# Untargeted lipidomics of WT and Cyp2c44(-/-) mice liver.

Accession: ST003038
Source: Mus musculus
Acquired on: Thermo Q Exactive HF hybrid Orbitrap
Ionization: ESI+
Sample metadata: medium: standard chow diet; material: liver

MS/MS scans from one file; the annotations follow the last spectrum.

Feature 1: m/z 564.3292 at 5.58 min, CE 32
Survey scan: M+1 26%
(55.0544 0.03)
(57.0336 0.03)
(57.0701 0.02)
(67.0542 0.04)
(69.0698 0.07) C5H9+
(81.0698 0.05) C6H9+
(83.0855 0.05) C6H11+
(85.0283 0.28) C4H5O2+
(86.0963 0.03)
(93.0695 0.02)
(95.0854 0.06) C7H11+
(97.1012 0.03)
(109.1011 0.04) C8H13+
(121.1007 0.03)
(124.9995 0.02)
(135.1163 0.03)
(159.0652 0.03)
(184.0729 0.13) C5H15NO4P+
(265.2520 0.03)
(339.2892 0.03)
(423.3098 1.00) C25H43O5+ loss of C2H8NO4P
(424.3139 0.03)
(546.3180 0.05) C27H49NO8P+ loss of H2O
(564.3273 0.20) C27H51NO9P+ (precursor)
Feature 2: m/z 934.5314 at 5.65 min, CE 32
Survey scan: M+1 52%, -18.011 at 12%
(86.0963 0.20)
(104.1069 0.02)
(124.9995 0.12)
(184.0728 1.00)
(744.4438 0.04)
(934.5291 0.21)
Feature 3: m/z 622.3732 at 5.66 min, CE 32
(60.0808 0.04) C3H10N+
(86.0963 0.19) C5H12N+
(124.9996 0.11) C2H6O4P+
(184.0729 1.00) C5H15NO4P+
Feature 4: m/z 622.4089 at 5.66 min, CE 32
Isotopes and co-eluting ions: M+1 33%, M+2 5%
(60.0808 0.04) C3H10N+
(86.0963 0.19) C5H12N+
(124.9996 0.11) C2H6O4P+
(184.0729 1.00) C5H15NO4P+
(622.4053 0.34) C31H61NO9P+ (precursor)
Feature 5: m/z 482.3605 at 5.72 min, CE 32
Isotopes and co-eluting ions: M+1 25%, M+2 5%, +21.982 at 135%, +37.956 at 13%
(60.0808 0.08) C3H10N+
(86.0963 0.18) C5H12N+
(104.1068 1.00) C5H14NO+
(124.9995 0.11) C2H6O4P+
(184.0729 0.18) C5H15NO4P+
(482.3594 0.77) C24H53NO6P+ (precursor)
Feature 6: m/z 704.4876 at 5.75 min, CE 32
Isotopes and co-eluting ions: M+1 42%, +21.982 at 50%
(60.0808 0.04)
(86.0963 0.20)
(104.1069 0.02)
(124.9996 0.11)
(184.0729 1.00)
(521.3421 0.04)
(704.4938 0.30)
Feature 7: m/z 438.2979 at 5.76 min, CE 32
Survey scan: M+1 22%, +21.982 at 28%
(55.0544 0.03)
(56.0496 0.02)
(57.0700 0.03)
(58.0653 0.03)
(62.0600 0.01)
(67.0542 0.02)
(69.0698 0.07)
(70.0650 0.02)
(71.0854 0.03)
(81.0698 0.04) C6H9+
(83.0854 0.06) C6H11+
(84.0807 0.11) C5H10N+
(85.1010 0.02) C6H13+
(89.0596 0.11)
(95.0854 0.04) C7H11+
(97.1010 0.03) C7H13+
(98.9838 0.02) H4O4P+
(103.0388 0.06)
(109.1009 0.05)
(123.0803 0.02)
(123.1165 0.02)
(126.0906 0.02)
(133.0855 0.06)
(142.0260 0.02) C2H9NO4P+
(155.0101 0.04) C3H8O5P+
(213.0338 0.02)
(239.1486 0.18)
(253.1275 0.04)
(266.2839 0.63) C18H36N+ loss of C3H9O6P
(284.2943 0.27) C18H38NO+ loss of C3H7O5P
(296.2943 0.03)
(364.2597 0.05) C18H39NO4P+ loss of C3H6O2
(395.2542 0.02)
(420.2866 0.17) C21H43NO5P+ loss of H2O
(421.3569 0.03)
(438.2968 1.00) C21H45NO6P+ (precursor)
Feature 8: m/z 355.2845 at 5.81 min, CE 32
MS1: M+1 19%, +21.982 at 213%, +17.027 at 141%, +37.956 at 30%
(55.0544 0.19) C4H7+
(57.0699 0.18) C4H9+
(67.0542 0.63) C5H7+
(69.0698 0.45) C5H9+
(79.0542 0.15) C6H7+
(81.0698 0.91) C6H9+
(83.0853 0.38) C6H11+
(91.0540 0.13) C7H7+
(93.0699 0.25) C7H9+
(95.0854 0.81) C7H11+
(97.0645 0.14) C6H9O+
(97.1011 0.25) C7H13+
(103.0753 0.10) C5H11O2+
(105.0699 0.11) C8H9+
(107.0855 0.23) C8H11+
(109.1010 0.61) C8H13+
(111.1164 0.12) C8H15+
(119.0853 0.16) C9H11+
(121.1010 0.32)
(123.0798 0.13)
(123.1166 0.34)
(133.1009 0.23) C10H13+
(135.1163 0.18) C10H15+
(137.1320 0.17) C10H17+
(147.1165 0.15) C11H15+
(149.1325 0.18) C11H17+
(151.1483 0.13) C11H19+
(161.1320 0.21) C12H17+ loss of C9H22O4
(163.1476 0.19) C12H19+ loss of C9H20O4
(165.1632 0.12) C12H21+ loss of C9H18O4
(175.1480 0.11) C13H19+ loss of C8H20O4
(179.1792 0.10) C13H23+ loss of C8H16O4
(245.2263 0.77) C18H29+ loss of C3H10O4
(263.2368 1.00) C18H31O+ loss of C3H8O3
(337.2736 0.72) C21H37O3+ loss of H2O
(355.2832 0.59) C21H39O4+ (precursor)
Feature 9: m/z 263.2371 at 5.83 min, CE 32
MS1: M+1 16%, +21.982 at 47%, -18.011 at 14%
(55.0543 0.06) C4H7+
(57.0700 0.05) C4H9+
(67.0542 0.31) C5H7+ loss of C13H24O
(69.0698 0.12) C5H9+ loss of C13H22O
(71.0853 0.04) C5H11+ loss of C13H20O
(79.0541 0.07) C6H7+ loss of C12H24O
(81.0698 0.44) C6H9+ loss of C12H22O
(83.0854 0.10) C6H11+ loss of C12H20O
(91.0541 0.06) C7H7+ loss of C11H24O
(93.0697 0.11) C7H9+ loss of C11H22O
(95.0854 0.42) C7H11+ loss of C11H20O
(97.0647 0.05) C6H9O+ loss of C12H22
(97.1011 0.06) C7H13+ loss of C11H18O
(99.0802 0.04) C6H11O+ loss of C12H20
(105.0697 0.05) C8H9+ loss of C10H22O
(107.0854 0.09) C8H11+ loss of C10H20O
(109.1010 0.25) C8H13+ loss of C10H18O
(111.0800 0.04) C7H11O+ loss of C11H20
(119.0850 0.09) C9H11+ loss of C9H20O
(121.1008 0.14)
(123.0801 0.10)
(123.1165 0.18)
(133.1009 0.11) C10H13+ loss of C8H18O
(135.1164 0.09) C10H15+ loss of C8H16O
(137.0958 0.04) C9H13O+ loss of C9H18
(137.1321 0.08) C10H17+ loss of C8H14O
(147.1165 0.08) C11H15+ loss of C7H16O
(149.1326 0.06) C11H17+ loss of C7H14O
(161.1323 0.08) C12H17+ loss of C6H14O
(163.1477 0.06) C12H19+ loss of C6H12O
(165.1636 0.05) C12H21+ loss of C6H10O
(170.0887 0.04)
(175.1480 0.05) C13H19+ loss of C5H12O
(189.1633 0.04) C14H21+ loss of C4H10O
(245.2261 0.30) C18H29+ loss of H2O
(263.2365 1.00) C18H31O+ (precursor)
Feature 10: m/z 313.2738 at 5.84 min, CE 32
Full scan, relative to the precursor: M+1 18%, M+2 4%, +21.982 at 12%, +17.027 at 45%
(55.0543 0.06) C4H7+
(57.0337 0.05) C3H5O+
(57.0699 0.16) C4H9+
(67.0541 0.08) C5H7+
(69.0698 0.17) C5H9+
(71.0490 0.07) C4H7O+
(71.0854 0.07) C5H11+
(81.0697 0.16) C6H9+
(83.0853 0.14) C6H11+
(85.0647 0.08) C5H9O+
(91.0542 0.15) C7H7+
(93.0697 0.04)
(95.0854 0.19) C7H11+
(97.0648 0.06) C6H9O+
(97.1010 0.12) C7H13+
(99.0803 0.04) C6H11O+
(107.0852 0.05) C8H11+
(109.1010 0.18) C8H13+
(111.1166 0.07) C8H15+
(121.1009 0.07)
(123.0803 0.06)
(123.1165 0.09)
(135.1165 0.06) C10H15+ loss of C9H22O3
(137.1319 0.05) C10H17+ loss of C9H20O3
(142.1591 0.05)
(149.0231 0.06)
(151.1478 0.04) C11H19+ loss of C8H18O3
(161.1323 0.04)
(172.1690 0.06)
(217.1945 0.07) C16H25+ loss of C3H12O3
(225.2202 0.05) C15H29O+ loss of C4H8O2
(235.2059 0.05) C16H27O+ loss of C3H10O2
(253.2161 0.06) C16H29O2+ loss of C3H8O
(271.2263 1.00) C16H31O3+ loss of C3H6
(295.2247 0.04)
(313.2732 0.19) C19H37O3+ (precursor)
Feature 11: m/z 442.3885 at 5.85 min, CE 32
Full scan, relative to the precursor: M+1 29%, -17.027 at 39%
(55.0543 0.23) C4H7+
(57.0700 0.31) C4H9+
(59.0494 0.07) C3H7O+
(67.0542 0.14) C5H7+
(69.0698 0.89) C5H9+
(71.0854 0.19) C5H11+
(81.0698 0.37) C6H9+
(83.0854 0.67) C6H11+
(85.0645 0.11) C5H9O+
(85.1013 0.10) C6H13+
(95.0853 0.74) C7H11+
(97.0645 0.12) C6H9O+
(97.1012 0.37) C7H13+
(99.0440 0.10) C5H7O2+
(99.0805 0.14) C6H11O+
(101.0596 0.38) C5H9O2+
(107.0855 0.12) C8H11+
(109.1010 1.00) C8H13+
(111.1166 0.24) C8H15+
(113.0597 0.16) C6H9O2+
(121.1011 0.09)
(123.0801 0.20)
(123.1164 0.52)
(125.1322 0.24) C9H17+
(127.1115 0.10) C8H15O+
(137.0963 0.07) C9H13O+
(137.1320 0.32) C10H17+
(141.0907 0.52) C8H13O2+
(149.1321 0.10) C11H17+
(151.1480 0.37) C11H19+
(165.1638 0.12) C12H21+
(365.3415 0.12) C24H45O2+ loss of C2H7NO2
(389.3401 0.21) C26H45O2+ loss of 2 H2O + NH3
(407.3522 0.18) C26H47O3+ loss of H2O + NH3
(425.3644 0.43) C26H49O4+ loss of NH3
(442.3870 0.29) C26H52NO4+ (precursor)
Feature 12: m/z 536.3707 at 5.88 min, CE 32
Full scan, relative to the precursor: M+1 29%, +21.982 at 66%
(60.0808 0.10) C3H10N+
(69.0697 0.02)
(86.0963 0.31) C5H12N+
(104.1068 0.85) C5H14NO+
(124.9996 0.14) C2H6O4P+
(184.0729 1.00) C5H15NO4P+
(518.3596 0.10) C27H53NO6P+ loss of H2O
(536.3702 0.98) C27H55NO7P+ (precursor)
Feature 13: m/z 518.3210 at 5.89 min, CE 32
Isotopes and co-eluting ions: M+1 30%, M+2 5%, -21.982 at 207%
(57.0699 0.04) C4H9+
(60.0808 0.02) C3H10N+
(69.0697 0.03) C5H9+
(71.0729 0.02)
(71.0854 0.03) C5H11+
(81.0698 0.02) C6H9+
(83.0854 0.02) C6H11+
(85.1010 0.02) C6H13+
(86.0963 0.19) C5H12N+
(95.0853 0.04) C7H11+
(97.0649 0.02)
(99.0439 0.02)
(104.1068 0.85) C5H14NO+
(109.1009 0.03) C8H13+
(123.0804 0.02)
(123.1164 0.02)
(146.9815 0.15) C2H5NaO4P+
(313.2730 0.09) C19H37O3+
(430.3735 0.02)
(459.2472 0.63) C21H41NaO7P+ loss of C3H9N
(460.2498 0.02)
(518.3199 1.00) C24H50NNaO7P+ (precursor)
Feature 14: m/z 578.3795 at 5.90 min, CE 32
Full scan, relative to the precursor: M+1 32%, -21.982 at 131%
(60.0808 0.03) C3H10N+
(71.0728 0.02)
(86.0963 0.17) C5H12N+
(95.0855 0.02)
(97.0649 0.03)
(99.0438 0.02)
(104.1068 0.87) C5H14NO+
(109.1010 0.02)
(146.9819 0.02) C2H5NaO4P+
(184.0728 0.05)
(437.3243 0.07)
(475.2772 0.06)
(519.3046 0.95) C24H49NaO8P+ loss of C3H9N
(520.3077 0.03)
(578.3767 1.00) C27H58NNaO8P+ (precursor)
Feature 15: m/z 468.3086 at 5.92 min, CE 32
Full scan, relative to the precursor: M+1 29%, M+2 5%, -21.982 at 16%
(57.0700 0.10) C4H9+
(62.0601 0.23) C2H8NO+
(67.0543 0.02)
(69.0699 0.03)
(71.0855 0.07) C5H11+
(81.0699 0.03)
(83.0856 0.02)
(85.1010 0.05) C6H13+
(95.0854 0.06) C7H11+
(97.1010 0.03)
(109.1007 0.04)
(123.1168 0.03)
(155.0102 0.04) C3H8O5P+
(216.0641 0.03)
(296.2943 0.08) C19H38NO+ loss of C3H9O6P
(327.2890 1.00) C20H39O3+ loss of C2H8NO4P
(328.2929 0.05)
(407.2551 0.07) C20H40O6P+ loss of C2H7NO
(450.2972 0.30) C22H45NO6P+ loss of H2O
(468.3077 0.43) C22H47NO7P+ (precursor)
Feature 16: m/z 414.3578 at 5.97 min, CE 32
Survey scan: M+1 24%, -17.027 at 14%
(55.0544 0.23) C4H7+
(57.0700 0.28) C4H9+
(67.0542 0.11) C5H7+
(69.0698 0.71) C5H9+
(71.0854 0.17) C5H11+
(72.0443 0.15)
(73.0286 0.06) C3H5O2+
(81.0698 0.29) C6H9+
(83.0854 0.43) C6H11+
(85.0648 0.11) C5H9O+
(85.1010 0.08) C6H13+
(95.0853 0.47) C7H11+
(97.0646 0.06) C6H9O+
(97.1010 0.30) C7H13+
(107.0854 0.06) C8H11+
(109.1010 0.63) C8H13+
(111.1169 0.13) C8H15+
(113.0595 1.00) C6H9O2+
(119.0857 0.05) C9H11+
(121.1008 0.08)
(123.0804 0.07)
(123.1166 0.35)
(125.1324 0.09) C9H17+
(127.1117 0.05) C8H15O+
(131.0694 0.10) C6H11O3+
(137.1322 0.15) C10H17+
(149.1325 0.05) C11H17+
(151.1478 0.18) C11H19+
(165.1638 0.06) C12H21+
(300.9965 0.12)
(322.3102 0.81) C21H40NO+ loss of C3H8O3
(361.3110 0.08) C24H41O2+ loss of 2 H2O + NH3
(368.3152 0.65) C22H42NO3+ loss of C2H6O
(379.3212 0.10) C24H43O3+ loss of H2O + NH3
(396.3852 0.16)
(397.3320 0.18) C24H45O4+ loss of NH3
Feature 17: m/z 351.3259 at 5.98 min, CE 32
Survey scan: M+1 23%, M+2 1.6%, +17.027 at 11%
(55.0544 0.08) C4H7+
(57.0700 0.07) C4H9+
(67.0542 0.14) C5H7+
(69.0698 0.31) C5H9+
(71.0855 0.05) C5H11+
(81.0698 0.19) C6H9+
(83.0854 0.21) C6H11+
(85.0647 0.35) C5H9O+
(93.0699 0.02)
(95.0854 0.43) C7H11+
(97.1011 0.14) C7H13+
(107.0857 0.06) C8H11+
(109.1010 1.00) C8H13+
(111.1167 0.08) C8H15+
(121.1009 0.09)
(123.0800 0.04)
(123.1165 0.30)
(125.1323 0.03)
(127.1115 0.08) C8H15O+
(135.1167 0.07) C10H15+
(137.1321 0.17) C10H17+
(149.1322 0.10) C11H17+
(151.1478 0.37) C11H19+
(163.1481 0.04)
(165.1637 0.04) C12H21+ loss of C11H22O2
(177.1636 0.04)
(179.1792 0.02)
(191.1790 0.20) C14H23+ loss of C9H20O2
(193.1947 0.05) C14H25+ loss of C9H18O2
(205.1945 0.03)
(213.8889 0.03)
(219.2107 0.03)
(275.2738 0.03)
(315.3046 0.02)
(333.3147 0.15) C23H41O+ loss of H2O
(351.3257 0.44) C23H43O2+ (precursor)
Feature 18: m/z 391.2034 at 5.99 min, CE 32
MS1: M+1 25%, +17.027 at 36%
(57.0699 0.04) C4H9+
(71.0855 0.03) C5H11+
(85.1011 0.03) C6H13+
(95.0491 0.06) C6H7O+
(153.0695 0.06) C12H9+
(233.0362 0.04) C12H10O3P+ loss of C10H22O
(251.0463 1.00) C12H12O4P+ loss of C10H20

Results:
1 (564.3292): Ion formula C27H51NO9P+; adduct and structure open. Confidence 0.98.
2 (934.5314): No annotation.
3 (622.3732): Ion formula C30H57NO10P+; adduct and structure open. Class: Glycerophospholipids.
4 (622.4089): C31H61NO9P+; most likely C31H61NO9P as [M]+. No structure assigned. Class: Glycerophospholipids.
5 (482.3605): LPC O-16:0, C24H52NO6P, [M+H]+ (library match). The spectrum gives chain length, not branching or attachment site. Belongs to ether lysophosphatidylcholine.
6 (704.4876): Not annotated.
7 (438.2979): Level 3: C21H44NO6P | [M+H]+ | LPE O-16:1 or isomer.
8 (355.2845): Ion formula C21H39O4+; adduct and structure open. Confidence 1.00.
9 (263.2371): Ion formula C18H31O+; adduct and structure open. Class: Fatty Acyls. Confidence 1.00. Co-elutes with 8, which gives this ion as a fragment: possibly formed in the source.
10 (313.2738): Ion formula C19H37O3+; adduct and structure open. Possibly formed in the source. Confidence 1.00.
11 (442.3885): Ion formula C26H52NO4+; adduct and structure open. Confidence 0.99.
12 (536.3707): LPC 19:1, C27H54NO7P, [M+H]+; lysophosphatidylcholine by its class-specific fragments. The chain is known only by its carbons and double bonds.
13 (518.3210): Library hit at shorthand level: LPC 16:0 | C24H50NO7P | [M+Na]+. The spectrum gives chain length, not branching or attachment site. Compound class: lysophosphatidylcholine.
14 (578.3795): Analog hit: LPC O-18:0 | [M+Na]+ | delta +46.0055 | +CH2O2. Likely C27H58NO8P, observed as [M+Na]+. Treat the relationship as a lead only.
15 (468.3086): Level 3: LPE 17:0 | C22H46NO7P | [M+H]+. Branching and the place of the chain on the backbone are not determined.
16 (414.3578): Ion formula C24H48NO4+; adduct and structure open.
17 (351.3259): Ion formula probably C23H43O2+. Confidence 0.79.
18 (391.2034): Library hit: Isodecyl diphenyl phosphate; C22H31O4P; [M+H]+; CC(C)CCCCCCCOP(=O)(Oc1ccccc1)Oc1ccccc1.
